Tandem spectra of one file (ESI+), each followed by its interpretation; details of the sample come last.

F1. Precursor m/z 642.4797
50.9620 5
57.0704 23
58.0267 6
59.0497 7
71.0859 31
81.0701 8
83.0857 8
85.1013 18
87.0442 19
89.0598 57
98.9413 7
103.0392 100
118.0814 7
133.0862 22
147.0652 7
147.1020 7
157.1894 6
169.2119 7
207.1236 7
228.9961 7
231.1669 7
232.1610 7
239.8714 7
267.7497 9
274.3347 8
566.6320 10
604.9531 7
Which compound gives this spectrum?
Ion C32H68NO11+, likely [M+NH4]+ of C32H64O11; structure open. Class: Carboxylic acids and derivatives. (p = 0.95). Elutes at 397 s.
Candidates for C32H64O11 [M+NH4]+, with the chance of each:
- CCCCCCCCCCCCCCOCCOCCOCCOCCOCCOCCOCCOCCOCC(=O)O (53%)
- CCCCCCCCCCOCCOCCOCCOCCOCCOCCOCCOCCOCC(=O)OC(C)(C)C (6%)
- something else (41%)
Annotated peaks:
- 207.1236 = C9H19O5+
- 147.1020 = C7H15O3+
- 147.0652 = C6H11O4+
- 133.0862 = C6H13O3+
- 103.0392 = C4H7O3+
- 89.0598 = C4H9O2+
- 87.0442 = C4H7O2+
- 85.1013 = C6H13+
- 83.0857 = C6H11+
- 81.0701 = C6H9+
- 71.0859 = C5H11+
- 59.0497 = C3H7O+
- 57.0704 = C4H9+

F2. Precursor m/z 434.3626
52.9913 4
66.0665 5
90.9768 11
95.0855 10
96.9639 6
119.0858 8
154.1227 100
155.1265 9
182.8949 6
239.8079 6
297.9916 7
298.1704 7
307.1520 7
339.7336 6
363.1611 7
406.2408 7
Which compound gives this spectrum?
The ion is C27H48NO3+. (p = 0.99). Elutes at 416 s.
Candidates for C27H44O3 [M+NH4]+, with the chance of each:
- Calcitriol, C=C1C(=CC=C2CCCC3(C)C2CCC3C(C)CCCC(C)(C)O)CC(O)CC1O (16%)
- Secalciferol, C=C1CCC(O)CC1=CC=C1CCCC2(C)C1CCC2C(C)CCC(O)C(C)(C)O (8%)
- something else (76%)
Annotated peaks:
- 154.1227 = C9H16NO+
- 119.0858 = C9H11+
- 95.0855 = C7H11+

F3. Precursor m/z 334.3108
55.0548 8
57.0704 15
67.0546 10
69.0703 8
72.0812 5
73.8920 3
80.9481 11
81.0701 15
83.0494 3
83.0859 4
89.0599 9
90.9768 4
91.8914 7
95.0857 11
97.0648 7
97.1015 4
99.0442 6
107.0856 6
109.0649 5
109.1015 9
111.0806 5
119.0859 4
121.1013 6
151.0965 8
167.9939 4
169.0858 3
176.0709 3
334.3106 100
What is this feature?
The ion is C22H40NO+. (p = 1.00). Elutes at 422 s.
Annotated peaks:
- 334.3106 = C22H40NO+ (precursor)
- 121.1013 = C9H13+
- 119.0859 = C9H11+
- 111.0806 = C7H11O+
- 109.1015 = C8H13+
- 109.0649 = C7H9O+
- 107.0856 = C8H11+
- 97.1015 = C7H13+
- 97.0648 = C6H9O+
- 95.0857 = C7H11+
- 83.0859 = C6H11+
- 83.0494 = C5H7O+
- 81.0701 = C6H9+
- 72.0812 = C4H10N+
- 69.0703 = C5H9+
- 67.0546 = C5H7+
- 57.0704 = C4H9+
- 55.0548 = C4H7+

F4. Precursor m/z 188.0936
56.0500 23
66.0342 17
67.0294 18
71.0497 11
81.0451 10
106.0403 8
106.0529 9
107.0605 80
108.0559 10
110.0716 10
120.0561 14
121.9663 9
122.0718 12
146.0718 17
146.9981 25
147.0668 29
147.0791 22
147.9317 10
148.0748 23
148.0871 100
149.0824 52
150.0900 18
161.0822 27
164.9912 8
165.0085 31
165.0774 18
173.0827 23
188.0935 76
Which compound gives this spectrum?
Tentative composition C9H10N5+. May be an in-source fragment. (p = 0.64). Elutes at 445 s.
Annotated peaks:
- 188.0935 = C9H10N5+ (precursor)
- 161.0822 = C8H9N4+ (loss of HCN)
- 149.0824 = C7H9N4+ (loss of C2HN)
- 148.0871 = C8H10N3+ (loss of CN2)
- 148.0748 = C7H8N4+•
- 147.0791 = C8H9N3+•
- 147.0668 = C7H7N4+ (loss of C2H3N)
- 146.0718 = C8H8N3+ (loss of CH2N2)
- 122.0718 = C6H8N3+ (loss of C3H2N2)
- 120.0561 = C6H6N3+ (loss of C3H4N2)
- 110.0716 = C5H8N3+ (loss of C4H2N2)
- 108.0559 = C5H6N3+ (loss of C4H4N2)
- 107.0605 = C6H7N2+ (loss of C3H3N3)
- 106.0403 = C5H4N3+ (loss of C4H6N2)
- 81.0451 = C4H5N2+
- 67.0294 = C3H3N2+
- 66.0342 = C4H4N+
- 56.0500 = C3H6N+

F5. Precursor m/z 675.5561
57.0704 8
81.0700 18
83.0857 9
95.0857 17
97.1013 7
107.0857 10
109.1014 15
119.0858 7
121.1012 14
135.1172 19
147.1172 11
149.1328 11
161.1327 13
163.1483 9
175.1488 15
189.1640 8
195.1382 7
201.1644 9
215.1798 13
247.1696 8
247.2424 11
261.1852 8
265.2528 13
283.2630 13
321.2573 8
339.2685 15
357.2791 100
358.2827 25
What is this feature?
Ion C42H75O6+, likely [M+H]+ of C42H74O6; structure open. Class: Steroids and steroid derivatives. (p = 0.85). Elutes at 487 s.
Candidates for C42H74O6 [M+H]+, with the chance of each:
- CCCCCCC(O)CCCCCCCCCCC(=O)OC1CCC2(C)C(CCC3C2CC(O)C2(C)C(C(C)CCC(=O)O)CCC32)C1 (in silico) (8%)
- CCCCCCC(O)CCCCCCCCCCC(=O)OC1CCC2(C)C(C1)CC(O)C1C2CCC2(C)C(C(C)CCC(=O)O)CCC12 (in silico) (6%)
- something else (86%)
Annotated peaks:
- 357.2791 = C24H37O2+
- 339.2685 = C24H35O+
- 321.2573 = C24H33+
- 283.2630 = C18H35O2+
- 265.2528 = C18H33O+
- 261.1852 = C17H25O2+
- 247.2424 = C18H31+
- 247.1696 = C16H23O2+
- 215.1798 = C16H23+
- 201.1644 = C15H21+
- 195.1382 = C12H19O2+
- 189.1640 = C14H21+
- 175.1488 = C13H19+
- 163.1483 = C12H19+
- 161.1327 = C12H17+
- 149.1328 = C11H17+
- 147.1172 = C11H15+
- 135.1172 = C10H15+
- 121.1012 = C9H13+
- 119.0858 = C9H11+
- 109.1014 = C8H13+
- 107.0857 = C8H11+
- 97.1013 = C7H13+
- 95.0857 = C7H11+
- 83.0857 = C6H11+
- 81.0700 = C6H9+
- 57.0704 = C4H9+

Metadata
Organism: Homo sapiens
Instrument: Q Exactive
Study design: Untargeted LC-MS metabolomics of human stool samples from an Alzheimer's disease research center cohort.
Material: stool
Study: U19 Stanford ADRC Samples
